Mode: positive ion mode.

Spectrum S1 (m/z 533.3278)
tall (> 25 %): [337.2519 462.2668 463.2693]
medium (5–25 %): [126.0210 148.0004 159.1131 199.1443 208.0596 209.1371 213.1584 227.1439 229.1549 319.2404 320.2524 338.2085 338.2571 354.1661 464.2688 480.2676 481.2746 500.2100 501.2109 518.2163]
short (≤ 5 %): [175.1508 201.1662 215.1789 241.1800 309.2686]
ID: [M+NH4]+ of C26H45NO7S. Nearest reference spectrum Taurocholic acid, CC(CCC(O)=NCCS(=O)(=O)O)C1CCC2C3C(O)CC4CC(O)CCC4(C)C3CC(O)C12C; the fit is partial, so an isomer is as likely. Observed at 4.3 min.
Fragment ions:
m/z 462.2668 C26H40NO4S+ loss of H9NO3
m/z 229.1549 C11H21N2O3+
m/z 227.1439 C16H19O+
m/z 213.1584 C11H21N2O2+
m/z 209.1371 C9H21O5+
m/z 208.0596 C10H10NO4+
m/z 201.1662 C12H25S+
m/z 199.1443 C10H19N2O2+
m/z 159.1131 C7H15N2O2+

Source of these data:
Source given for the study: animalia
MS platform: maXis
Preparation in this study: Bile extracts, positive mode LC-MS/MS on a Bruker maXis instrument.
Material: bile
Method: positive mode LC-MS/MS, maXis
Project: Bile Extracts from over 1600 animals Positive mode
